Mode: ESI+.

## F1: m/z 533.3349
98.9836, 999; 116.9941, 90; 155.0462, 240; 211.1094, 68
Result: The ion is C24H55O8P2+. Elutes at 9.2 min.
Peak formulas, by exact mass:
98.9836 H4O4P+
155.0462 C4H12O4P+
211.1094 C8H20O4P+
Structure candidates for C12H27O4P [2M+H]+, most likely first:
Tributyl phosphate, CCCCOP(=O)(OCCCC)OCCCC 0.30
Triisobutyl phosphate, CC(C)COP(=O)(OCC(C)C)OCC(C)C 0.09
not listed 0.61

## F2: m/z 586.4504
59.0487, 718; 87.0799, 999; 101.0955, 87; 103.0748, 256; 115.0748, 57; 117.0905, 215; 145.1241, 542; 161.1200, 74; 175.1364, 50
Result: Likely formula C29H60O10 ([M+NH4]+, ion C29H64NO10+). Class: Organooxygen compounds. Elutes at 9.3 min.
Peak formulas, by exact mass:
59.0487 C3H7O+
87.0799 C5H11O+
101.0955 C6H13O+
103.0748 C5H11O2+
115.0748 C6H11O2+
117.0905 C6H13O2+

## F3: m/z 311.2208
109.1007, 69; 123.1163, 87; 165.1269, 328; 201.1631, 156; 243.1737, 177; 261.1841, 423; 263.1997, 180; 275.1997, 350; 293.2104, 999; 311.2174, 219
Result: The ion is C18H31O4+. Elutes at 9.9 min.
Peak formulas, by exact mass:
109.1007 C8H13+
123.1163 C9H15+
165.1269 C11H17O+
201.1631 C15H21+
243.1737 C17H23O+ loss of CH8O3
261.1841 C17H25O2+ loss of CH6O2
263.1997 C17H27O2+ loss of CH4O2
275.1997 C18H27O2+ loss of 2 H2O
293.2104 C18H29O3+ loss of H2O
311.2174 C18H31O4+ (precursor)

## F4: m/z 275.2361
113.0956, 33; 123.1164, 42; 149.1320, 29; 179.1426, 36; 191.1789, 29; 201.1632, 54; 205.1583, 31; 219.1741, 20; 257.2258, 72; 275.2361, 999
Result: The ion is C19H31O+. Elutes at 10.2 min.
Peak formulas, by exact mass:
113.0956 C7H13O+
123.1164 C9H15+
149.1320 C11H17+
179.1426 C12H19O+ loss of C7H12
191.1789 C14H23+ loss of C5H8O
201.1632 C15H21+ loss of C4H10O
205.1583 C14H21O+ loss of C5H10
219.1741 C15H23O+ loss of C4H8
257.2258 C19H29+ loss of H2O
275.2361 C19H31O+ (precursor)

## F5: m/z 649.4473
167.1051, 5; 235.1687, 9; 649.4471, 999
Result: Likely formula C32H66O11 ([M+Na]+, ion C32H66NaO11+). This ion alone may not settle the call. Elutes at 10.8 min.
Peak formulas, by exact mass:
167.1051 C10H15O2+
235.1687 C15H23O2+
649.4471 C32H66NaO11+ (precursor)

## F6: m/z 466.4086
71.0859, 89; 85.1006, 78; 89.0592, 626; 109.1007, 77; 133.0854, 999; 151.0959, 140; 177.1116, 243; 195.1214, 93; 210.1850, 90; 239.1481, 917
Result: Likely formula C25H52O6 ([M+NH4]+, ion C25H56NO6+). Elutes at 11.1 min.
Peak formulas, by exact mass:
71.0859 C5H11+
85.1006 C6H13+
109.1007 C8H13+
151.0959 C6H15O4+
195.1214 C8H19O5+
210.1850 C13H24NO+
239.1481 C10H23O6+
Structure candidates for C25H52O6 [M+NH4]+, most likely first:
CCCCCCCCCCCCCCCOCCOCCOCCOCCOCCO 0.53
not listed 0.47

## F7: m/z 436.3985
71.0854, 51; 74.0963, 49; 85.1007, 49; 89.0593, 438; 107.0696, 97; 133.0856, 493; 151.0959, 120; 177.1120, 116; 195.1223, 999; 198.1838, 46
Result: Likely formula C24H50O5 ([M+NH4]+, ion C24H54NO5+). Elutes at 11.3 min.
Peak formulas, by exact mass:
71.0854 C5H11+
85.1007 C6H13+
107.0696 C4H11O3+
151.0959 C6H15O4+
195.1223 C8H19O5+
198.1838 C12H24NO+
Structure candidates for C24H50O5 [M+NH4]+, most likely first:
2-[2-[2-(2-hexadecoxyethoxy)ethoxy]ethoxy]ethanol, CCCCCCCCCCCCCCCCOCCOCCOCCOCCO 0.51
not listed 0.49

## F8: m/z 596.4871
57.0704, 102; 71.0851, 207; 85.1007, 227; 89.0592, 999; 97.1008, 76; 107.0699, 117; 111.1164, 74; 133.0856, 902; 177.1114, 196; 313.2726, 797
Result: Likely formula C35H62O6 ([M+NH4]+, ion C35H66NO6+). Elutes at 11.6 min.
Peak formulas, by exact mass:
57.0704 C4H9+
71.0851 C5H11+
85.1007 C6H13+
97.1008 C7H13+
107.0699 C4H11O3+
111.1164 C8H15+
313.2726 C19H37O3+

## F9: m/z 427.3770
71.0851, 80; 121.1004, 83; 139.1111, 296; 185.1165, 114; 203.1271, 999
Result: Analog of Di(2-ethylhexyl) adipate (CCCCC(CC)COC(=O)CCCCC(=O)OCC(CC)CCCC); mass difference +56.0626, +C4H8. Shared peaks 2, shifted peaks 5. Likely C26H50O4, observed as [M+H]+. Treat the relationship as a lead only. Elutes at 12.0 min.
Peak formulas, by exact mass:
71.0851 C5H11+
185.1165 C10H17O3+
203.1271 C10H19O4+

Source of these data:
Source given for the study: environmental samples
MS platform: LTQ Orbitrap Elite
Run details: material: sea spray aerosol on filter
Dataset: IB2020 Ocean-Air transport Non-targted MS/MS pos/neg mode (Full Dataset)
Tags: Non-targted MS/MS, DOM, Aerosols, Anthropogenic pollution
